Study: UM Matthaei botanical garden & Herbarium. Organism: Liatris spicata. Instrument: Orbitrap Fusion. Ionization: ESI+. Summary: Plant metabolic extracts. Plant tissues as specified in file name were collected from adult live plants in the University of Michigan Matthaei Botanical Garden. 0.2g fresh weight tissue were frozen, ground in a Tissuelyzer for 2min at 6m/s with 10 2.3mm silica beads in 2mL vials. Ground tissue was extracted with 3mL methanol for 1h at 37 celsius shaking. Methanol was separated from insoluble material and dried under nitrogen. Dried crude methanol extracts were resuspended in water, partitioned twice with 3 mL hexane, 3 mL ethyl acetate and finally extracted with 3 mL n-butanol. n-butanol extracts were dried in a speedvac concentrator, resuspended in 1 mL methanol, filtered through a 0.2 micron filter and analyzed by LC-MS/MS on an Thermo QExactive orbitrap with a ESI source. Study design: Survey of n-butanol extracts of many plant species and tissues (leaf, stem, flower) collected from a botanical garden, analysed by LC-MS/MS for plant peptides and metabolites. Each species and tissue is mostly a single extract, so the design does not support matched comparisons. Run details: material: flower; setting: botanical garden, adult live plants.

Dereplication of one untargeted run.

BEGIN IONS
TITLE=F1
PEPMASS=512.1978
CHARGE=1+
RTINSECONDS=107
170.081 1
188.092 4 C8H14NO4+
332.134 15 C14H22NO8+
350.145 72 C14H24NO9+
512.198 100 C20H34NO14+ (precursor)
END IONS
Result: Ion formula C20H34NO14+; adduct and structure open. Estimated probability 0.98.

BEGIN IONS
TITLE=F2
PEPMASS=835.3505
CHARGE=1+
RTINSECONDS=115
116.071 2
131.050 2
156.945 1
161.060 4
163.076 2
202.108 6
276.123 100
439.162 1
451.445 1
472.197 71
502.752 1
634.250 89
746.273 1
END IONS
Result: Not annotated.

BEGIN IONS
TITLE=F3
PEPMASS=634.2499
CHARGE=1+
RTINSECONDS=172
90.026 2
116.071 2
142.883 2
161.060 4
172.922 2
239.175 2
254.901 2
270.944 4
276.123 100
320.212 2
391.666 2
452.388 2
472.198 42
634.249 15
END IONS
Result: No confident match or formula.

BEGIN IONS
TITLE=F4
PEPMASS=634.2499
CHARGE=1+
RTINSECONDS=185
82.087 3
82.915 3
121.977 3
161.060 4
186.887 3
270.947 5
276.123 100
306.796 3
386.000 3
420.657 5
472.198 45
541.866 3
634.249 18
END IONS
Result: Not annotated.

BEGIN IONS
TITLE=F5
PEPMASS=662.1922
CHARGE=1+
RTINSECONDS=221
85.029 3
111.045 3
127.039 3
137.023 54 C7H5O3+
139.039 10 C7H7O3+
145.050 2
155.034 100 C7H7O4+
167.034 96 C8H7O4+
184.096 2
280.132 2
282.150 2
297.235 2
305.125 4
396.180 9 C23H26NO5+
500.193 10
548.214 2
576.243 2
618.255 39
END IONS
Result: Likely formula C27H32O18 ([M+NH4]+, ion C27H36NO18+). Estimated probability 0.91.

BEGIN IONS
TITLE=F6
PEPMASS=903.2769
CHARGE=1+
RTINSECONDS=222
71.050 11 C4H7O+
83.050 5 C5H7O+
85.029 22 C4H5O2+
111.044 8 C6H7O2+
129.055 15 C6H9O3+
147.065 6 C6H11O4+
153.055 4
163.060 2
171.065 2
239.091 9 C12H15O5+
257.101 3
275.113 2
303.050 100 C15H11O7+
345.060 2
413.087 2
431.099 2
449.108 4 C21H21O11+
465.103 36 C21H21O12+
END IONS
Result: [M+H]+ of C39H50O24: CC1OC(OCC2OC(Oc3c(-c4ccc(O)cc4)oc4cc(OC5OC(CO)C(O)C(O)C5OC5OC(C)C(O)C(O)C5O)cc(O)c4c3=O)C(O)C(O)C2O)C(O)C(O)C1O, or an isomer much like it. Class: Flavonoids. Estimated probability 0.92.

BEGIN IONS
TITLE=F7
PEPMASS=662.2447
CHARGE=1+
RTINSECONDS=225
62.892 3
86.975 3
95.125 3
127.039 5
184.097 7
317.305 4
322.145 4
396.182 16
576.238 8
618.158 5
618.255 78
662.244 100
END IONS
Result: No confident match or formula.

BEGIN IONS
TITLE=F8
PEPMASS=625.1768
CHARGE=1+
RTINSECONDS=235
71.050 14 C4H7O+
85.029 21 C4H5O2+
129.055 6 C6H9O3+
147.065 1
303.051 1
317.066 100 C16H13O7+
479.119 15 C22H23O12+
END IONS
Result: Ion formula C28H33O16+; adduct and structure open. Class: Flavonoids. Estimated probability 1.00.

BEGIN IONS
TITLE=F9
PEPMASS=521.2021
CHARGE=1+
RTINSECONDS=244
85.029 3
103.055 4 C8H7+
127.039 1
131.049 100 C9H7O+
133.065 1
137.060 11 C8H9O2+
147.044 4
161.060 8 C10H9O2+
163.075 60 C10H11O2+
175.076 2
179.070 7 C10H11O3+
431.189 3
END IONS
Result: Ion formula C26H33O11+; adduct and structure open. Estimated probability 1.00.

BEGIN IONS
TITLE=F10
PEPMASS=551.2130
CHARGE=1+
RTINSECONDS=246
105.070 6 C8H9+
131.049 4 C9H7O+
133.065 15 C9H9O+
147.044 1 C9H7O2+
161.060 100 C10H9O2+
163.076 3 C10H11O2+
191.070 61 C11H11O3+
193.086 40 C11H13O3+
END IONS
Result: Level 3: related to the [M+H-H2O]+ ion of a known compound, COc1ccc(C(OC2OC(CO)C(O)C(O)C2O)C(CO)Oc2ccc(C=CCO)cc2OC)cc1O, with +CH2O (+30.0106 Da). Ion formula C27H35O12+. The link is tentative.

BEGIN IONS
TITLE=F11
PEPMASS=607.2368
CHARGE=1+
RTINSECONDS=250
51.025 1
96.005 1
128.131 1
131.049 11 C9H7O+
163.076 6 C10H11O2+
168.069 1
189.053 2 C9H10NaO3+
194.989 1
218.900 1
228.027 1
350.205 1
387.093 1 C16H19O11+
444.176 3 C22H29NaO8+•
445.183 22 C22H30NaO8+
576.212 2
577.209 1
607.236 100 C28H40NaO13+ (precursor)
END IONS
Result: Likely formula C28H40O13 ([M+Na]+, ion C28H40NaO13+). Class: Lignan glycosides. Another ion of the same compound would help confirm this. Estimated probability 0.93.

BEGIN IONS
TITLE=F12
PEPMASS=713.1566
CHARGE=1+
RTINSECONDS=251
69.034 2
81.034 2
85.029 9 C4H5O2+
87.008 2
97.029 3
99.044 2
105.019 3
109.029 4 C6H5O2+
127.039 10 C6H7O3+
145.050 3
159.029 4
231.050 2
303.050 100 C15H11O7+
465.103 22 C21H21O12+
END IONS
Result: Likely formula C30H32O20 ([M+H]+, ion C30H33O20+). Class: Flavonoids. Estimated probability 0.99.
Chance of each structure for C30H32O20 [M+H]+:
  O=C(O)CC(=O)OCC1OC(Oc2c(-c3ccc(OC4OC(CO)C(O)C(O)C4O)c(O)c3)oc3cc(O)cc(O)c3c2=O)C(O)C(O)C1O 0.13
  O=C(O)CC(=O)OCC1OC(OCC2OC(Oc3c(-c4ccc(O)c(O)c4)oc4cc(O)cc(O)c4c3=O)C(O)C(O)C2O)C(O)C(O)C1O (in silico) 0.11
  O=C(O)CC(=O)OCC1OC(Oc2c(-c3ccc(O)c(OC4OC(CO)C(O)C(O)C4O)c3)oc3cc(O)cc(O)c3c2=O)C(O)C(O)C1O (in silico) 0.03
  something else 0.73

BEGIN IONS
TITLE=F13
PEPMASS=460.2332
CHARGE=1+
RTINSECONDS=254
70.066 3
114.055 8 C5H8NO2+
116.071 6 C5H10NO2+
128.071 3
142.086 11 C7H12NO2+
168.102 15 C9H14NO2+
183.117 2
196.097 5 C10H14NO3+
201.127 1
214.107 100 C10H16NO4+
414.228 3
460.233 38 C25H34NO7+ (precursor)
END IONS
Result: Ion formula C25H34NO7+; adduct and structure open. Class: Prenol lipids. Estimated probability 0.99.

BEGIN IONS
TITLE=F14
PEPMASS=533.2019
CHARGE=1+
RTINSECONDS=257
85.029 7 C4H5O2+
131.049 12 C9H7O+
137.060 100 C8H9O2+
151.075 12 C9H11O2+
161.060 6 C10H9O2+
163.076 44 C10H11O2+
167.070 18 C9H11O3+
175.075 6 C11H11O2+
187.075 9 C12H11O2+
191.070 16 C11H11O3+
193.086 6 C11H13O3+
205.086 12 C12H13O3+
217.086 28 C13H13O3+
231.102 17 C14H15O3+
341.138 9 C20H21O5+
353.139 15 C21H21O5+
355.153 23 C21H23O5+
533.201 11 C27H33O11+ (precursor)
END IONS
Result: Ion formula C27H33O11+; adduct and structure open. Estimated probability 0.95.

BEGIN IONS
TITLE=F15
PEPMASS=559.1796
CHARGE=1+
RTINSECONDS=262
58.005 1
113.021 2 C3H6NaO3+
185.043 2 C6H10NaO5+
196.954 1 CH2NaO10+
201.037 2 C6H10NaO6+
202.060 2
203.053 17 C6H12NaO6+
229.900 1
243.086 1 C11H15O6+
349.105 1 C19H18NaO5+
397.127 2 C20H22NaO7+
507.613 1
559.179 100 C26H32NaO12+ (precursor)
END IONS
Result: Likely formula C26H32O12 ([M+Na]+, ion C26H32NaO12+). Estimated probability 0.96.

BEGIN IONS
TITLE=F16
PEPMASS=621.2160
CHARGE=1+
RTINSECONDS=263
83.011 1
95.011 1
113.021 3 C3H6NaO3+
185.042 3 C6H10NaO5+
201.037 15 C6H10NaO6+
203.053 12 C6H12NaO6+
209.081 1
215.068 1
217.046 1
231.063 1
232.071 40 C11H13NaO4+•
233.078 18 C11H14NaO4+
411.141 27 C21H24NaO7+
427.138 1
441.153 3 C22H26NaO8+
459.162 1
590.194 1
621.215 100 C28H38NaO14+ (precursor)
END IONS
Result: Likely formula C28H38O14 ([M+Na]+, ion C28H38NaO14+). Estimated probability 1.00.
Chance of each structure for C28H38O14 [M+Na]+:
  COc1cc(C(OC2OC(CO)C(O)C(O)C2O)C(CO)Oc2c(OC)cc(C=CCO)cc2OC)cc(OC)c1O 0.49
  COc1cc(C(O)C(COC2OC(CO)C(O)C(O)C2O)Oc2c(OC)cc(CC=CO)cc2OC)cc(OC)c1O 0.10
  COc1cc(C(O)C(COC2C(O)OC(CO)C(O)C2O)Oc2c(OC)cc(C=CCO)cc2OC)cc(OC)c1O 0.04
  something else 0.37

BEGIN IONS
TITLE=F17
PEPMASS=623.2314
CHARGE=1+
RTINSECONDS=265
95.011 1
113.021 1
161.059 1
185.043 1
193.086 1
201.037 5 C6H10NaO6+
203.053 9 C6H12NaO6+
211.097 1
231.063 1
232.070 4 C11H13NaO4+•
233.078 2 C11H14NaO4+
234.087 21 C11H15NaO4+•
235.094 9 C11H16NaO4+
411.127 2 C17H24NaO10+
413.157 27 C21H26NaO7+
443.170 5 C22H28NaO8+
461.182 1
623.232 100 C28H40NaO14+ (precursor)
END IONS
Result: Likely formula C28H40O14 ([M+Na]+, ion C28H40NaO14+). Class: Lignan glycosides. Estimated probability 0.99.
Chance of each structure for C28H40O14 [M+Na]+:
  COc1cc(C(OC2OC(CO)C(O)C(O)C2O)C(CO)Oc2c(OC)cc(CCCO)cc2OC)cc(OC)c1O (in silico) 0.19
  something else 0.81

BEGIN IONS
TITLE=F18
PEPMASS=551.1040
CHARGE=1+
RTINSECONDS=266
69.034 3 C4H5O+
81.034 2 C5H5O+
85.029 9 C4H5O2+
97.029 3 C5H5O2+
99.045 2 C5H7O2+
105.019 3 C3H5O4+
109.029 6 C6H5O2+
127.039 12 C6H7O3+
137.060 1
145.049 5 C6H9O4+
151.076 2
159.029 6 C6H7O5+
161.060 2
167.070 3
191.070 2
303.050 100 C15H11O7+
325.106 3
389.196 6
END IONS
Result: [M+H]+, C24H22O15, O=C(O)CC(=O)OCC1OC(Oc2c(-c3ccc(O)c(O)c3)oc3cc(O)cc(O)c3c2=O)C(O)C(O)C1O, Quercetin 3-O-malonylglucoside [level 2] Stereochemistry is not determined. Belongs to Phenylpropanoids and polyketides > Flavonoids.

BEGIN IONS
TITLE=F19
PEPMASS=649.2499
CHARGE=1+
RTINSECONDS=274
57.034 6 C3H5O+
71.050 46 C4H7O+
85.029 71 C4H5O2+
129.055 20 C6H9O3+
131.049 6 C9H7O+
137.060 93 C8H9O2+
161.059 16 C10H9O2+
163.076 35 C10H11O2+
175.076 100 C11H11O2+
187.076 7 C12H11O2+
199.076 18 C13H11O2+
263.109 5
279.102 12 C18H15O3+
291.101 25 C19H15O3+
292.109 7
311.128 32 C19H19O4+
323.128 69 C20H19O4+
325.142 10
END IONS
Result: Ion formula C32H41O14+; adduct and structure open. Estimated probability 1.00.

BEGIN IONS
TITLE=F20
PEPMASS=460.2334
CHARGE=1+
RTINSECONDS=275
70.066 2
114.055 7 C5H8NO2+
116.071 5 C5H10NO2+
128.071 1
142.086 15 C7H12NO2+
143.086 3
157.101 4
168.102 14 C9H14NO2+
181.101 2
183.117 16 C14H15+
193.101 2
196.098 3
201.128 3
211.112 8 C15H15O+
214.107 100 C10H16NO4+
229.122 9 C15H17O2+
442.223 4
460.233 10 C25H34NO7+ (precursor)
END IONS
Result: Likely formula C25H33NO7 ([M+H]+, ion C25H34NO7+). Class: Prenol lipids. Estimated probability 0.86.

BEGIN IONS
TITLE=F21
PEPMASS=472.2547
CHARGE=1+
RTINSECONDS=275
83.050 1
85.029 1
111.045 1
135.080 1
137.060 1
149.096 2
163.075 2
187.112 8 C13H15O+
191.070 2
201.128 10 C14H17O+
203.144 2
205.123 7 C13H17O2+
219.139 5 C14H19O2+
229.123 25 C15H17O2+
247.133 100 C15H19O3+
265.143 11 C15H21O4+
303.049 4
339.110 2
END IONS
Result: Likely formula C23H34O9 ([M+NH4]+, ion C23H38NO9+). Class: Prenol lipids. Estimated probability 0.97.

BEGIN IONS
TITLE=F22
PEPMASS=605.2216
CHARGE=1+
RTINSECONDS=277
137.060 2 C8H9O2+
185.042 1 C6H10NaO5+
189.052 4 C9H10NaO3+
216.076 1
232.071 6 C11H13NaO4+•
233.078 2 C11H14NaO4+
245.078 1 C12H14NaO4+
352.111 1
357.131 1 C18H22NaO6+
365.121 9 C16H22NaO8+
379.137 20 C17H24NaO8+
395.131 7 C17H24NaO9+
413.159 1
442.163 4
443.167 20 C22H28NaO8+
574.197 2
575.215 1
605.221 100 C28H38NaO13+ (precursor)
END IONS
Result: Likely formula C28H38O13 ([M+Na]+, ion C28H38NaO13+). Estimated probability 0.99.
Chance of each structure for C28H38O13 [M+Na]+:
  COc1cc(C=CCO)cc(OC)c1OC(CO)Cc1cc(OC)c(OC2OC(CO)C(O)C(O)C2O)c(OC)c1 (in silico) 0.16
  COc1cc(C=CCO)cc(OC)c1OC(C)C(O)c1cc(OC)c(OC2OC(CO)C(O)C(O)C2O)c(OC)c1 0.07
  something else 0.77

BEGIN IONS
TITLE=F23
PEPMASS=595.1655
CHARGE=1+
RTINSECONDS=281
71.050 24 C4H7O+
83.050 9 C5H7O+
85.029 45 C4H5O2+
111.045 11 C6H7O2+
127.039 3
129.055 23 C6H9O3+
147.065 6 C6H11O4+
153.055 7 C8H9O3+
171.065 3
239.091 7 C12H15O5+
287.055 3
303.050 100 C15H11O7+
315.052 3
345.061 17 C17H13O8+
369.060 6 C19H13O8+
413.087 17 C21H17O9+
431.098 12 C21H19O10+
449.108 19 C21H21O11+
END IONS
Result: Ion formula C27H31O15+; adduct and structure open. Class: Flavonoids. Estimated probability 1.00.

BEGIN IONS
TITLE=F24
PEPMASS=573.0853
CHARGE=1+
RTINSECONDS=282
127.000 1 C3H4NaO4+
167.031 2 C6H8NaO4+
185.042 2 C6H10NaO5+
189.051 1
227.053 8 C8H12NaO6+
271.042 21 C9H12NaO8+
303.048 1 C13H12NaO7+
324.024 9 C15H9NaO7+•
325.032 33 C15H10NaO7+
343.047 1
354.370 1
410.133 1
411.141 6
487.085 9 C21H20NaO12+
529.096 25 C23H22NaO13+
573.085 100 C24H22NaO15+ (precursor)
END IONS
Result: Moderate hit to Quercetin 3-O-malonylglucoside, O=C(O)CC(=O)OCC1OC(Oc2c(-c3ccc(O)c(O)c3)oc3cc(O)cc(O)c3c2=O)C(O)C(O)C1O; C24H22O15 as [M+Na]+. The formula is firmer than the structure. Compound class: Flavonoids.

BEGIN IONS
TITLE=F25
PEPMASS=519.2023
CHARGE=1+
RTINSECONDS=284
137.060 100 C8H9O2+
161.060 14 C10H9O2+
163.039 12 C9H7O3+
175.075 15 C11H11O2+
177.055 13 C10H9O3+
187.075 12 C12H11O2+
289.086 13 C19H13O3+
299.062 19
307.098 21 C19H15O4+
309.112 17 C19H17O4+
321.112 35 C20H17O4+
327.122 21 C19H19O5+
335.129 22 C21H19O4+
339.122 16 C20H19O5+
347.128 21 C22H19O4+
365.137 25 C22H21O5+
448.152 64 C26H24O7+•
501.193 29 C30H29O7+
END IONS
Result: Ion formula C30H31O8+; adduct and structure open. Estimated probability 0.93.

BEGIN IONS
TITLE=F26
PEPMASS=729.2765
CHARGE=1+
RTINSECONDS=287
137.060 12 C8H9O2+
153.055 71 C8H9O3+
161.060 6 C10H9O2+
163.076 7 C10H11O2+
167.071 23 C9H11O3+
175.076 6 C11H11O2+
179.071 6 C10H11O3+
187.076 8 C12H11O2+
216.078 8
229.086 7 C14H13O3+
307.097 49 C19H15O4+
309.113 8 C19H17O4+
319.098 10 C20H15O4+
321.112 7 C20H17O4+
323.129 7 C20H19O4+
339.123 100 C20H19O5+
341.139 9 C20H21O5+
351.123 34 C21H19O5+
END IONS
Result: Ion formula C37H45O15+; adduct and structure open. Estimated probability 0.92.

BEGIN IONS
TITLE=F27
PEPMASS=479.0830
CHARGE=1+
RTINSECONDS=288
69.034 1
73.029 2
85.029 12 C4H5O2+
97.029 3
113.024 3
127.039 3
131.034 3
141.018 2
145.050 2
159.029 2
213.037 5
303.050 90 C15H11O7+
317.066 100 C16H13O7+
END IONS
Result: [M+H]+ of C21H18O13: Quercetin-3-O-glucuronide, O=C(O)C1OC(Oc2c(-c3ccc(O)c(O)c3)oc3cc(O)cc(O)c3c2=O)C(O)C(O)C1O, or an isomer much like it. Class: Flavonoids. Estimated probability 0.98.
Chance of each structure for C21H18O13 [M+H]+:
  Quercetin-3-O-glucuronide, O=C(O)C1OC(Oc2c(-c3ccc(O)c(O)c3)oc3cc(O)cc(O)c3c2=O)C(O)C(O)C1O 0.43
  something else 0.57

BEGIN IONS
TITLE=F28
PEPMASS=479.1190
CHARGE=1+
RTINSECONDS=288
69.034 1 C4H5O+
71.013 1
73.029 2
85.029 13 C4H5O2+
97.029 3 C5H5O2+
113.024 4
127.039 3 C6H7O3+
131.034 3
141.019 2
145.050 3 C6H9O4+
159.029 3
213.038 2
303.050 99
317.066 100 C16H13O7+
END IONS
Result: [M+H]+ of C22H22O12. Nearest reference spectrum Isorhamnetin-3-O-glucoside, COc1cc(-c2oc3cc(O)cc(O)c3c(=O)c2OC2OC(CO)C(O)C(O)C2O)ccc1O; the fit is partial, so an isomer is as likely. Could also be Rhamnetin 3-galactoside (COc1cc(O)c2c(=O)c(OC3OC(CO)C(O)C(O)C3O)c(-c3ccc(O)c(O)c3)oc2c1). (Phenylpropanoids and polyketides > Flavonoids)

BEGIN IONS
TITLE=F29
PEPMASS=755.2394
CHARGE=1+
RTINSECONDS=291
71.050 21 C4H7O+
83.050 11 C5H7O+
85.029 36 C4H5O2+
95.050 4
99.045 4
111.044 25 C6H7O2+
113.060 4 C6H9O2+
127.039 4
129.055 21 C6H9O3+
139.039 3
147.065 8 C6H11O4+
153.055 7 C8H9O3+
157.050 4
239.091 19 C12H15O5+
275.112 5 C12H19O7+
317.066 100 C16H13O7+
427.102 4
463.125 6 C22H23O11+
END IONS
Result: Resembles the [M+H]+ spectrum of Kaempferol-3-Rhamnoside-4''-Rhamnoside-7-Rhamnoside (CC1OC(Oc2cc(O)c3c(=O)c(OC4OC(C)C(OC5OC(C)C(O)C(O)C5O)C(O)C4O)c(-c4ccc(O)cc4)oc3c2)C(O)C(O)C1O, m/z 725.2287); the precursor differs by +CH2O. That gives C34H42O19 ([M+H]+). The formula is firmer than the structure.
